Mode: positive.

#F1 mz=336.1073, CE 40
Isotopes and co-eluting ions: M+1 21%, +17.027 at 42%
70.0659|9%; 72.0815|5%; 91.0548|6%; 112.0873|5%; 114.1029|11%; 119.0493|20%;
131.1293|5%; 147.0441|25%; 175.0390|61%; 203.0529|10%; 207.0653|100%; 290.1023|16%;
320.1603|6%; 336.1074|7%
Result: Ion formula C16H18NO7+; adduct and structure open. Retention time: 5.2 min.
Peak formulas, by exact mass: 70.0659 C4H8N+ | 72.0815 C4H10N+ | 91.0548 C7H7+ | 119.0493 C8H7O+ | 147.0441 C9H7O2+ | 175.0390 C10H7O3+ | 207.0653 C11H11O4+ | 290.1023 C15H16NO5+ (CH2O2 lost) | 336.1074 precursor

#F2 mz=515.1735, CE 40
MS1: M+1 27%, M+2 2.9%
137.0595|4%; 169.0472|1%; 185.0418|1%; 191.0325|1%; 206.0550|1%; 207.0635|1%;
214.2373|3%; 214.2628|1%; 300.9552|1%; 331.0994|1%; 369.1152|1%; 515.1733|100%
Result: Ion formula C21H32NaO13+; adduct and structure open. Retention time: 5.3 min.
Possible structures for C21H32O13 [M+Na]+ (probability): COc1cc(OC2OC(COC3OC(C)C(O)C(O)C3O)C(O)C(O)C2O)cc(OC)c1OC (0.42) | COc1cc(OC2OC(CO)C(O)C(O)C2OC2OC(C)C(O)C(O)C2O)cc(OC)c1OC (0.08) | COc1cc(CO)cc(OC)c1OC1OC(COC2OC(C)C(O)C(O)C2O)C(O)C(O)C1O (0.05) | COc1cc(COC2OC(C)C(O)C(O)C2O)cc(OC)c1OC1OC(CO)C(O)C(O)C1O (0.04) | something else (0.41)
Peak formulas, by exact mass: 137.0595 C8H9O2+ | 169.0472 C6H10NaO4+ | 185.0418 C6H10NaO5+ | 191.0325 C8H8NaO4+ | 206.0550 C9H11NaO4+• | 207.0635 C9H12NaO4+ | 369.1152 C15H22NaO9+ | 515.1733 precursor

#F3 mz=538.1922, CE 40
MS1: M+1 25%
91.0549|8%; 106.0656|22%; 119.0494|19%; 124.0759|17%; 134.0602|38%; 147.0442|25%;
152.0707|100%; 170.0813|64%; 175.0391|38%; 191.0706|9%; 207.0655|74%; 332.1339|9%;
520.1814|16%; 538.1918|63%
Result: Ion formula C25H32NO12+; adduct and structure open. Retention time: 5.3 min.
Peak formulas, by exact mass: 91.0549 C7H7+ | 106.0656 C7H8N+ | 119.0494 C8H7O+ | 124.0759 C7H10NO+ | 134.0602 C8H8NO+ | 147.0442 C9H7O2+ | 152.0707 C8H10NO2+ | 170.0813 C8H12NO3+ | 175.0391 C10H7O3+ | 191.0706 C11H11O3+ | 207.0655 C11H11O4+ | 332.1339 C14H22NO8+ | 520.1814 C25H30NO11+ (H2O lost) | 538.1918 precursor

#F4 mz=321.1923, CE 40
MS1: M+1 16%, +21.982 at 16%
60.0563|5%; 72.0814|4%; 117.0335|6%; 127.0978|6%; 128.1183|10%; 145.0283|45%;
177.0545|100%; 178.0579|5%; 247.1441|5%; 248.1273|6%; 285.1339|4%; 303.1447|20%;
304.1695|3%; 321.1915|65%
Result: Likely formula C16H24N4O3 ([M+H]+, ion C16H25N4O3+). Likely class: Cinnamic acids and derivatives. Retention time: 5.3 min.
Possible structures for C16H24N4O3 [M+H]+ (probability): CN=C(N)NCCCCNC(=O)C=Cc1ccc(O)c(OC)c1 (in silico) (0.20) | something else (0.80)
Peak formulas, by exact mass: 72.0814 C4H10N+ | 117.0335 C8H5O+ | 127.0978 C5H11N4+ | 128.1183 C6H14N3+ | 145.0283 C9H5O2+ | 177.0545 C10H9O3+ | 247.1441 C14H19N2O2+ (C2H6N2O lost) | 321.1915 precursor

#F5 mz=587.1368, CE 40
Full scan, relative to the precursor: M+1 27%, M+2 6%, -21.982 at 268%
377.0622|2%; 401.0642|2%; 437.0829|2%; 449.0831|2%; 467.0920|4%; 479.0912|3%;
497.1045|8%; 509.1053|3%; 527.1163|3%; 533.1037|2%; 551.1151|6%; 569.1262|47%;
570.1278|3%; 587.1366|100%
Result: [M+Na]+ of C26H28O14: Isoschaftoside, O=c1cc(-c2ccc(O)cc2)oc2c(C3OC(CO)C(O)C(O)C3O)c(O)c(C3OCC(O)C(O)C3O)c(O)c12, or an isomer much like it. This ion alone may not settle the call. Retention time: 5.3 min.
Peak formulas, by exact mass: 509.1053 C24H22NaO11+ (C2H6O3 lost) | 527.1163 C24H24NaO12+ (C2H4O2 lost) | 569.1262 C26H26NaO13+ (H2O lost) | 587.1366 precursor

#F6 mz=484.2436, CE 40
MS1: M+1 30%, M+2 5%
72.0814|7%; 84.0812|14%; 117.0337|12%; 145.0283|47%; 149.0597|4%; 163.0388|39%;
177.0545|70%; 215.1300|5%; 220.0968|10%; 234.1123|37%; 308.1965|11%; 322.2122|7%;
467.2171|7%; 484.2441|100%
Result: Ion formula C26H34N3O6+; adduct and structure open. Retention time: 5.3 min.
Peak formulas, by exact mass: 72.0814 C4H10N+ | 84.0812 C5H10N+ | 117.0337 C8H5O+ | 145.0283 C9H5O2+ | 149.0597 C9H9O2+ | 163.0388 C9H7O3+ | 177.0545 C10H9O3+ | 220.0968 C12H14NO3+ | 234.1123 C13H16NO3+ | 308.1965 C16H26N3O3+ | 322.2122 C17H28N3O3+ | 467.2171 C26H31N2O6+ (NH3 lost) | 484.2441 precursor

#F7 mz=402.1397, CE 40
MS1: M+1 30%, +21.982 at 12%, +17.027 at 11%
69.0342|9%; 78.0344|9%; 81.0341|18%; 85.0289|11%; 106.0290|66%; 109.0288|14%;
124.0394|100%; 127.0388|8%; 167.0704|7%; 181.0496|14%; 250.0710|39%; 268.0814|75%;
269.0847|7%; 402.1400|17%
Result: Best ion formula, uncertain: C17H24NO10+. Retention time: 5.3 min.
Peak formulas, by exact mass: 69.0342 C4H5O+ | 78.0344 C5H4N+ | 81.0341 C5H5O+ | 85.0289 C4H5O2+ | 106.0290 C6H4NO+ | 109.0288 C6H5O2+ | 124.0394 C6H6NO2+ | 127.0388 C6H7O3+ | 167.0704 C9H11O3+ | 181.0496 C9H9O4+ | 250.0710 C12H12NO5+ | 268.0814 C12H14NO6+ | 402.1400 precursor

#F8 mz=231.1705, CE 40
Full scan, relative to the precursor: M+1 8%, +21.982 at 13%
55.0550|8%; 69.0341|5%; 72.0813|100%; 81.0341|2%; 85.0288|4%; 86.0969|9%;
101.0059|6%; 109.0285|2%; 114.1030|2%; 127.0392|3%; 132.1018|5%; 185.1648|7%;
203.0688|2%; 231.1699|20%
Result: Likely formula C11H22N2O3 ([M+H]+, ion C11H23N2O3+). Retention time: 5.3 min.
Possible structures for C11H22N2O3 [M+H]+ (probability): Valylleucine, CC(C)CC(NC(=O)C(N)C(C)C)C(=O)O (0.08) | ValylIsoleucine, CCC(C)C(NC(=O)C(N)C(C)C)C(=O)O (0.05) | something else (0.87)
Peak formulas, by exact mass: 55.0550 C4H7+ | 69.0341 C4H5O+ | 72.0813 C4H10N+ | 86.0969 C5H12N+ | 132.1018 C6H14NO2+ (C5H9NO lost) | 185.1648 C10H21N2O+ (CH2O2 lost) | 231.1699 precursor

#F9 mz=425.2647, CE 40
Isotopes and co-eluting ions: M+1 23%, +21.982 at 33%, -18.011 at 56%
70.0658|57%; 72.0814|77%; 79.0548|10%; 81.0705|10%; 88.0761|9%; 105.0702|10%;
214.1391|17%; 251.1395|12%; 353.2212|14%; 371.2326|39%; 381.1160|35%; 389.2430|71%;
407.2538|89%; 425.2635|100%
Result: Likely formula C22H36N2O6 ([M+H]+, ion C22H37N2O6+). Retention time: 5.3 min.
Peak formulas, by exact mass: 70.0658 C4H8N+ | 72.0814 C4H10N+ | 79.0548 C6H7+ | 81.0705 C6H9+ | 88.0761 C4H10NO+ | 105.0702 C8H9+ | 251.1395 C13H19N2O3+ | 353.2212 C19H31NO5+• | 371.2326 C22H31N2O3+ (3 H2O lost) | 389.2430 C22H33N2O4+ (2 H2O lost) | 407.2538 C22H35N2O5+ (H2O lost) | 425.2635 precursor

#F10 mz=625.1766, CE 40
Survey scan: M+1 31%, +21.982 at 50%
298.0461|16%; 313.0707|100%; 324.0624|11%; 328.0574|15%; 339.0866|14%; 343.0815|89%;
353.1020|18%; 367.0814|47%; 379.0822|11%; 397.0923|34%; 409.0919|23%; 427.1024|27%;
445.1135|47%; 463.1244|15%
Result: Ion formula C28H33O16+; adduct and structure open. Likely class: Flavonoids. Retention time: 5.3 min.
Peak formulas, by exact mass: 313.0707 C17H13O6+ | 324.0624 C18H12O6+• | 328.0574 C17H12O7+• | 339.0866 C19H15O6+ | 343.0815 C18H15O7+ | 353.1020 C20H17O6+ | 367.0814 C20H15O7+ | 397.0923 C21H17O8+ | 427.1024 C22H19O9+ | 445.1135 C22H21O10+ | 463.1244 C22H23O11+

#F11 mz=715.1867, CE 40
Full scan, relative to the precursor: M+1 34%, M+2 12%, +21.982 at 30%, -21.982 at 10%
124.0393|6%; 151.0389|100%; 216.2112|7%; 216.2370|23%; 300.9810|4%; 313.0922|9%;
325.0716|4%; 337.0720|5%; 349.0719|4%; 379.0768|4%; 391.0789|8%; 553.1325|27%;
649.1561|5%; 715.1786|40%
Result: Likely formula C34H34O17 ([M+H]+, ion C34H35O17+). Retention time: 5.3 min.
Possible structures for C34H34O17 [M+H]+ (probability): COc1cc(C(=O)OC2C(c3c(O)c(C4OCC(O)C(O)C4O)c(O)c4c(=O)cc(-c5ccc(O)cc5)oc34)OC(CO)C(O)C2O)ccc1O (in silico) (0.07) | COc1cc(C(=O)OC2C(c3c(O)c(C4OC(CO)C(O)C(O)C4O)c(O)c4c(=O)cc(-c5ccc(O)cc5)oc34)OCC(O)C2O)ccc1O (in silico) (0.03) | something else (0.90)
Peak formulas, by exact mass: 151.0389 C8H7O3+ | 313.0922 C14H17O8+ | 337.0720 C19H13O6+ | 349.0719 C20H13O6+ | 649.1561 C33H29O14+ (CH6O3 lost)

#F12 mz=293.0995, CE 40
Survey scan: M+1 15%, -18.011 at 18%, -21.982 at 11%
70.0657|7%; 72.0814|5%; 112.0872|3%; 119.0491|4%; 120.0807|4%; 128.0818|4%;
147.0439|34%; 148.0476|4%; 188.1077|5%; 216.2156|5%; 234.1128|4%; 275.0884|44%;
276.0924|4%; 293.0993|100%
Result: Ion formula C11H13N6O4+; adduct and structure open. This ion alone may not settle the call. Retention time: 5.3 min.
Peak formulas, by exact mass: 70.0657 C4H8N+ | 112.0872 C5H10N3+ | 120.0807 C8H10N+ | 128.0818 C5H10N3O+ | 275.0884 C11H11N6O3+ (H2O lost) | 293.0993 precursor

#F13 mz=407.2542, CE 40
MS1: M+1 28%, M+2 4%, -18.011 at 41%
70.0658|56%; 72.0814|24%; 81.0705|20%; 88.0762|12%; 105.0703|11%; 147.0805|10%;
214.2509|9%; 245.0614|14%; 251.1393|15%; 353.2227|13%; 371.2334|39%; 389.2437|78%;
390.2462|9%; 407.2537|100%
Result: Best ion formula, uncertain: C22H35N2O5+. Retention time: 5.3 min.
Peak formulas, by exact mass: 70.0658 C4H8N+ | 72.0814 C4H10N+ | 81.0705 C6H9+ | 88.0762 C4H10NO+ | 105.0703 C8H9+ | 147.0805 C10H11O+ | 251.1393 C13H19N2O3+ | 353.2227 C22H29N2O2+ (3 H2O lost) | 371.2334 C22H31N2O3+ (2 H2O lost) | 389.2437 C22H33N2O4+ (H2O lost) | 407.2537 precursor

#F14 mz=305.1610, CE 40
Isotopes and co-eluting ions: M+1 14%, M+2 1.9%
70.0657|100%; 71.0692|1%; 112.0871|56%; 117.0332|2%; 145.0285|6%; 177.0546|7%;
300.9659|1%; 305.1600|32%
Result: Best ion formula, uncertain: C15H21N4O3+. Retention time: 5.3 min.
Possible structures for C15H20N4O3 [M+H]+ (probability): COc1cc(C=CC(=O)NC2CCCN2C(=N)N)ccc1O (in silico) (0.13) | something else (0.87)
Peak formulas, by exact mass: 70.0657 C4H8N+ | 112.0871 C5H10N3+ | 145.0285 C9H5O2+ | 177.0546 C10H9O3+ | 305.1600 precursor

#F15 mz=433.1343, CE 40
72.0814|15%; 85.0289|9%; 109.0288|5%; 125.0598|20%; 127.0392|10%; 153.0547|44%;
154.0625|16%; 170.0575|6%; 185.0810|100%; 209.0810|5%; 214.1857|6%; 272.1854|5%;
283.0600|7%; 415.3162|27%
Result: Likely formula C18H24O12 ([M+H]+, ion C18H25O12+). Retention time: 5.4 min.
Peak formulas, by exact mass: 85.0289 C4H5O2+ | 109.0288 C6H5O2+ | 125.0598 C7H9O2+ | 127.0392 C6H7O3+ | 153.0547 C8H9O3+ | 154.0625 C8H10O3+• | 185.0810 C9H13O4+ | 209.0810 C11H13O4+ | 283.0600 C16H11O5+

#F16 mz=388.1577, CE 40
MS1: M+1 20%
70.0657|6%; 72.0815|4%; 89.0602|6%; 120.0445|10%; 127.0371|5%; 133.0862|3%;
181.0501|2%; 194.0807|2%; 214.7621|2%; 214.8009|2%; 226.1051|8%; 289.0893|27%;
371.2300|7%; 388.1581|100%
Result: Ion formula C15H27NNaO9+; adduct and structure open. This ion alone may not settle the call. Retention time: 5.4 min.
Peak formulas, by exact mass: 70.0657 C4H8N+ | 72.0815 C4H10N+ | 89.0602 C4H9O2+ | 120.0445 C7H6NO+ | 127.0371 C4H8NaO3+ | 133.0862 C6H13O3+ | 181.0501 C9H9O4+ | 226.1051 C9H17NNaO4+ | 289.0893 C10H18NaO8+ (C5H9NO lost) | 388.1581 precursor

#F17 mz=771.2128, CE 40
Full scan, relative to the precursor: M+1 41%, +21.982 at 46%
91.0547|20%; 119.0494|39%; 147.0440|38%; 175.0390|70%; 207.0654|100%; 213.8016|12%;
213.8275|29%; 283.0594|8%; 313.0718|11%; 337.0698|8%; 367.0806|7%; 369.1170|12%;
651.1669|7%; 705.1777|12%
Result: Ion formula C37H39O18+; adduct and structure open. Retention time: 5.4 min.
Peak formulas, by exact mass: 91.0547 C7H7+ | 119.0494 C8H7O+ | 147.0440 C9H7O2+ | 175.0390 C10H7O3+ | 207.0654 C11H11O4+ | 313.0718 C17H13O6+

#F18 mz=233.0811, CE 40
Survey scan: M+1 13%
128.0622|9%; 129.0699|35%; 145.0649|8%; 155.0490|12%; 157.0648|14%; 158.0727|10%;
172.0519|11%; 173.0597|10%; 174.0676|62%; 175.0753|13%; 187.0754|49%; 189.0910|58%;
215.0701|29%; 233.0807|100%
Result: Ion formula C13H13O4+; adduct and structure open. Retention time: 5.4 min.
Peak formulas, by exact mass: 128.0622 C10H8+• | 129.0699 C10H9+ | 145.0649 C10H9O+ (C3H4O3 lost) | 155.0490 C11H7O+ (C2H6O3 lost) | 157.0648 C11H9O+ (C2H4O3 lost) | 158.0727 C11H10O+• | 172.0519 C11H8O2+• | 173.0597 C11H9O2+ (C2H4O2 lost) | 174.0676 C11H10O2+• | 175.0753 C11H11O2+ (C2H2O2 lost) | 187.0754 C12H11O2+ (CH2O2 lost) | 189.0910 C12H13O2+ (CO2 lost) | 215.0701 C13H11O3+ (H2O lost) | 233.0807 precursor

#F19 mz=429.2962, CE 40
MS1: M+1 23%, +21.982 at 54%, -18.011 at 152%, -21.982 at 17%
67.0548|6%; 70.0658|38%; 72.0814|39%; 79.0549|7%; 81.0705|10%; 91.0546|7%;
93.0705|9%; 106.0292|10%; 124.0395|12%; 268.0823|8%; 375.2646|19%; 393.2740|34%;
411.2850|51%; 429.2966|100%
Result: Best ion formula, uncertain: C22H41N2O6+. Retention time: 5.4 min.
Peak formulas, by exact mass: 67.0548 C5H7+ | 70.0658 C4H8N+ | 72.0814 C4H10N+ | 79.0549 C6H7+ | 81.0705 C6H9+ | 91.0546 C7H7+ | 93.0705 C7H9+ | 106.0292 C6H4NO+ | 124.0395 C6H6NO2+ | 375.2646 C22H35N2O3+ (3 H2O lost) | 411.2850 C22H39N2O5+ (H2O lost) | 429.2966 precursor

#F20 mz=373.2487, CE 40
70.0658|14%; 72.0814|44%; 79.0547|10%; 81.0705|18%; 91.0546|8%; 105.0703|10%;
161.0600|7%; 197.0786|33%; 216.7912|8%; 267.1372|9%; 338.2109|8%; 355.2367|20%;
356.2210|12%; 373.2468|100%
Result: Ion formula C22H33N2O3+; adduct and structure open. Retention time: 5.4 min.
Peak formulas, by exact mass: 70.0658 C4H8N+ | 72.0814 C4H10N+ | 79.0547 C6H7+ | 81.0705 C6H9+ | 91.0546 C7H7+ | 105.0703 C8H9+ | 161.0600 C10H9O2+ | 373.2468 precursor

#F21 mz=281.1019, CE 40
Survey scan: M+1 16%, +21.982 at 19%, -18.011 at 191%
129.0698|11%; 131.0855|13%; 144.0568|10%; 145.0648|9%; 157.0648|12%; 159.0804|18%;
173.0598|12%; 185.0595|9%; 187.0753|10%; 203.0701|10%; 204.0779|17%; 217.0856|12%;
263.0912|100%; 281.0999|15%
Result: Likely formula C14H16O6 ([M+H]+, ion C14H17O6+). Retention time: 5.4 min.
Peak formulas, by exact mass: 129.0698 C10H9+ | 131.0855 C10H11+ | 144.0568 C10H8O+• | 145.0648 C10H9O+ | 157.0648 C11H9O+ | 159.0804 C11H11O+ | 173.0598 C11H9O2+ | 185.0595 C12H9O2+ (C2H8O4 lost) | 187.0753 C12H11O2+ (C2H6O4 lost) | 203.0701 C12H11O3+ (C2H6O3 lost) | 204.0779 C12H12O3+• | 217.0856 C13H13O3+ (CH2O2 + H2O lost) | 263.0912 C14H15O5+ (H2O lost) | 281.0999 precursor

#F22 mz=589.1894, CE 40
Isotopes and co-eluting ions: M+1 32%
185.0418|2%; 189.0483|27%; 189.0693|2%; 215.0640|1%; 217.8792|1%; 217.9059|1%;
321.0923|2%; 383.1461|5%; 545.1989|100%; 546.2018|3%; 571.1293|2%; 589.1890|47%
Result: Likely formula C27H34O13 ([M+Na]+, ion C27H34NaO13+). Retention time: 5.4 min.
Peak formulas, by exact mass: 383.1461 C20H24NaO6+ | 545.1989 C26H34NaO11+ (CO2 lost) | 589.1890 precursor

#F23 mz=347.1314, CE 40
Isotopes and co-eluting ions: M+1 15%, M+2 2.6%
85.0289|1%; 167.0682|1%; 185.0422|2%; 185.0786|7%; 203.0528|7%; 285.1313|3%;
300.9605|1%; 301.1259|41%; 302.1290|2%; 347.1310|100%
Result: Likely formula C13H24O9 ([M+Na]+, ion C13H24NaO9+). Retention time: 5.4 min.
Possible structures for C13H24O9 [M+Na]+ (probability): O=C(O)C(O)CCCCCOC1OC(CO)C(O)C(O)C1O (in silico) (0.11) | something else (0.89)
Peak formulas, by exact mass: 185.0422 C6H10NaO5+ | 185.0786 C7H14NaO4+ | 203.0528 C6H12NaO6+ | 285.1313 C12H22NaO6+ (CH2O3 lost) | 301.1259 C12H22NaO7+ (CH2O2 lost) | 347.1310 precursor

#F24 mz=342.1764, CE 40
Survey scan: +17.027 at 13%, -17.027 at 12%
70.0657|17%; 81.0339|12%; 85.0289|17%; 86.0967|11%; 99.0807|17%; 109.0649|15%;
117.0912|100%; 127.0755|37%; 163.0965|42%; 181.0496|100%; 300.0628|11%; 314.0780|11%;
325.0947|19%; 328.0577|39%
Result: Likely formula C13H24O9 ([M+NH4]+, ion C13H28NO9+). This ion alone may not settle the call. Retention time: 5.4 min.
Peak formulas, by exact mass: 81.0339 C5H5O+ | 85.0289 C4H5O2+ | 99.0807 C6H11O+ | 109.0649 C7H9O+ | 117.0912 C6H13O2+ | 127.0755 C7H11O2+ | 163.0965 C7H15O4+ | 181.0496 C9H9O4+

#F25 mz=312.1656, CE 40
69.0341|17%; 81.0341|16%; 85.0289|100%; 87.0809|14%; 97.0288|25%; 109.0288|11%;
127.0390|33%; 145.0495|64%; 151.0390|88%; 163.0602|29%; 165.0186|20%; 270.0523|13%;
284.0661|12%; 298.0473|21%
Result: Likely formula C12H22O8 ([M+NH4]+, ion C12H26NO8+). Retention time: 5.4 min.
Peak formulas, by exact mass: 69.0341 C4H5O+ | 81.0341 C5H5O+ | 85.0289 C4H5O2+ | 87.0809 C5H11O+ | 97.0288 C5H5O2+ | 109.0288 C6H5O2+ | 127.0390 C6H7O3+ | 145.0495 C6H9O4+ | 151.0390 C8H7O3+ | 163.0602 C6H11O5+ | 165.0186 C8H5O4+

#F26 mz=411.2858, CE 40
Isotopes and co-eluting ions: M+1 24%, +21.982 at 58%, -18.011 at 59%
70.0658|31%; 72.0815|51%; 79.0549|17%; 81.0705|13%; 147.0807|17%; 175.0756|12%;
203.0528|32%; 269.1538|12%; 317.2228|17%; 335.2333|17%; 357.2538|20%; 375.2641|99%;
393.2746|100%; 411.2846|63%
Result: Ion formula C22H39N2O5+; adduct and structure open. Retention time: 5.4 min.
Peak formulas, by exact mass: 70.0658 C4H8N+ | 72.0815 C4H10N+ | 79.0549 C6H7+ | 81.0705 C6H9+ | 147.0807 C10H11O+ | 175.0756 C11H11O2+ | 317.2228 C19H29N2O2+ (C3H10O3 lost) | 335.2333 C19H31N2O3+ (C3H8O2 lost) | 357.2538 C22H33N2O2+ (3 H2O lost) | 375.2641 C22H35N2O3+ (2 H2O lost) | 393.2746 C22H37N2O4+ (H2O lost) | 411.2846 precursor

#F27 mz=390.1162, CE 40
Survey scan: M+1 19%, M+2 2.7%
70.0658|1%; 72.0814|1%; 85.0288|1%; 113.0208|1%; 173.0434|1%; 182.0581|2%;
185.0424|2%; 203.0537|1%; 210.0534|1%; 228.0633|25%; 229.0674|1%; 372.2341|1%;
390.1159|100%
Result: Likely formula C17H21NO8 ([M+Na]+, ion C17H21NNaO8+). Retention time: 5.5 min.
Possible structures for C17H21NO8 [M+Na]+ (probability): O=C(O)C(Cc1c[nH]c2ccccc12)OC1OC(CO)C(O)C(O)C1O (in silico) (0.17) | something else (0.83)
Peak formulas, by exact mass: 182.0581 C10H9NNaO+ | 185.0424 C6H10NaO5+ | 210.0534 C11H9NNaO2+ | 228.0633 C11H11NNaO3+ | 390.1159 precursor

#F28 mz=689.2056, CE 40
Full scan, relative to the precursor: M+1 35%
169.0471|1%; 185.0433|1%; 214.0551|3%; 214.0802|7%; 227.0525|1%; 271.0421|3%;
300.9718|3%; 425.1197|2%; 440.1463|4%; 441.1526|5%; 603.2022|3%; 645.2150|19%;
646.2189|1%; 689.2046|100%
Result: Likely formula C31H38O16 ([M+Na]+, ion C31H38NaO16+). Retention time: 5.5 min.
Peak formulas, by exact mass: 185.0433 C6H10NaO5+ | 227.0525 C8H12NaO6+ | 441.1526 C22H26NaO8+ | 645.2150 C30H38NaO14+ (CO2 lost) | 689.2046 precursor

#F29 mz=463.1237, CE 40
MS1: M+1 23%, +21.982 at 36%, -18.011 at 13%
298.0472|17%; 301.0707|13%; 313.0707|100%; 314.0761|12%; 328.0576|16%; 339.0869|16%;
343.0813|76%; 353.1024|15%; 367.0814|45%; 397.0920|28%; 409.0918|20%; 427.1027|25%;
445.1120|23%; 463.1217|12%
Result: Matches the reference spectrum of Isoscoparin. Formula C22H22O11, ion [M+H]+, structure COc1cc(-c2cc(=O)c3c(O)c(C4OC(CO)C(O)C(O)C4O)c(O)cc3o2)ccc1O. Retention time: 5.5 min.
Peak formulas, by exact mass: 298.0472 C16H10O6+• | 301.0707 C16H13O6+ | 313.0707 C17H13O6+ | 328.0576 C17H12O7+• | 339.0869 C19H15O6+ | 343.0813 C18H15O7+ | 353.1024 C20H17O6+ | 367.0814 C20H15O7+ (C2H8O4 lost) | 397.0920 C21H17O8+ (CH6O3 lost) | 409.0918 C22H17O8+ (3 H2O lost) | 427.1027 C22H19O9+ (2 H2O lost) | 463.1217 precursor

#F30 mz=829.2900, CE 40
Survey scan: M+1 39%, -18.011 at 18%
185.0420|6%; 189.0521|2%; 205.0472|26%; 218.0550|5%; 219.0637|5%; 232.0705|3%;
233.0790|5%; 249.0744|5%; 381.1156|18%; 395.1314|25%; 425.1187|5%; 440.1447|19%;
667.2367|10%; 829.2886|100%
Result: Likely formula C39H50O18 ([M+Na]+, ion C39H50NaO18+). Likely class: Lignan glycosides. Retention time: 5.5 min.
Possible structures for C39H50O18 [M+Na]+ (probability): COc1cc(C2OCC3C(c4cc(OC)c(OC(CO)C(O)c5cc(OC)c(OC6OC(CO)C(O)C(O)C6O)c(OC)c5)c(OC)c4)OCC23)cc(OC)c1O (0.19) | COc1cc(C2OCC3C(c4cc(OC)c(OC(CO)C(O)c5ccc(OC)c(OC6OC(CO)C(O)C(O)C6O)c5OC)c(OC)c4)OCC23)cc(OC)c1O (in silico) (0.07) | something else (0.74)
Peak formulas, by exact mass: 185.0420 C6H10NaO5+ | 189.0521 C9H10NaO3+ | 205.0472 C9H10NaO4+ | 218.0550 C10H11NaO4+• | 219.0637 C10H12NaO4+ | 232.0705 C11H13NaO4+• | 233.0790 C11H14NaO4+ | 249.0744 C11H14NaO5+ | 381.1156 C16H22NaO9+ | 395.1314 C17H24NaO9+ | 425.1187 C30H17O3+ | 440.1447 C22H25NaO8+• | 667.2367 C33H40NaO13+ | 829.2886 precursor

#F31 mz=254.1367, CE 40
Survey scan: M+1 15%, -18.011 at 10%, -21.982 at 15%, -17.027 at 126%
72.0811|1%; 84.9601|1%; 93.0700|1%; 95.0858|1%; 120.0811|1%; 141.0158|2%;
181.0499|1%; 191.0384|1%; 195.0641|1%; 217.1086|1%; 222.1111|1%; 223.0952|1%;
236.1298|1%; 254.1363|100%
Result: Ion formula C11H21NNaO4+; adduct and structure open. This ion alone may not settle the call. Retention time: 5.5 min.
Peak formulas, by exact mass: 72.0811 C4H10N+ | 93.0700 C7H9+ | 95.0858 C7H11+ | 120.0811 C8H10N+ | 141.0158 C4H6NaO4+ | 195.0641 C8H12NaO4+ (C3H9N lost) | 222.1111 C10H17NNaO3+ (CH4O lost) | 223.0952 C10H16NaO4+ (CH5N lost) | 254.1363 precursor

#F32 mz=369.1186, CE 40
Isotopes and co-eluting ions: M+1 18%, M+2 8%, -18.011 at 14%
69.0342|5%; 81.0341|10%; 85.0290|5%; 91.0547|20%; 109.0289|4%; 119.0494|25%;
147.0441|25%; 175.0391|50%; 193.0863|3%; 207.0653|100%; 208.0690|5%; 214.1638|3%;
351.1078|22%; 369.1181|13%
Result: Ion formula C17H21O9+; adduct and structure open. Retention time: 5.6 min.
Peak formulas, by exact mass: 69.0342 C4H5O+ | 81.0341 C5H5O+ | 85.0290 C4H5O2+ | 91.0547 C7H7+ | 119.0494 C8H7O+ | 147.0441 C9H7O2+ | 175.0391 C10H7O3+ | 207.0653 C11H11O4+ | 351.1078 C17H19O8+ (H2O lost) | 369.1181 precursor

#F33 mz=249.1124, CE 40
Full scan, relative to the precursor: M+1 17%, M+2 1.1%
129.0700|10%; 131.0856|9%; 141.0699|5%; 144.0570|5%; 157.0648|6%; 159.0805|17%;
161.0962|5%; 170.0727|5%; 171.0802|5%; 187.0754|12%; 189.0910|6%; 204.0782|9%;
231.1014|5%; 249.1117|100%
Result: Ion formula C14H17O4+; adduct and structure open. Retention time: 5.6 min.
Peak formulas, by exact mass: 129.0700 C10H9+ | 131.0856 C10H11+ | 141.0699 C11H9+ | 144.0570 C10H8O+• | 157.0648 C11H9O+ (C3H8O3 lost) | 159.0805 C11H11O+ (C3H6O3 lost) | 161.0962 C11H13O+ (C3H4O3 lost) | 170.0727 C12H10O+• | 171.0802 C12H11O+ (C2H6O3 lost) | 187.0754 C12H11O2+ (C2H6O2 lost) | 189.0910 C12H13O2+ (C2H4O2 lost) | 204.0782 C12H12O3+• | 231.1014 C14H15O3+ (H2O lost) | 249.1117 precursor

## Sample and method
Source: Triticum aestivum
Acquired on: Thermo Q Exactive HF-X Orbitrap
Strain: Zhoumai 22
Material: grain
Extract: 80% methanol
Method: positive polarity, C18
Sample: cultivar: ZM22; chromatography: Reversed phase; Thermo Hypersil GOLD C18 (100 x 2.1mm, 1.9um)
Data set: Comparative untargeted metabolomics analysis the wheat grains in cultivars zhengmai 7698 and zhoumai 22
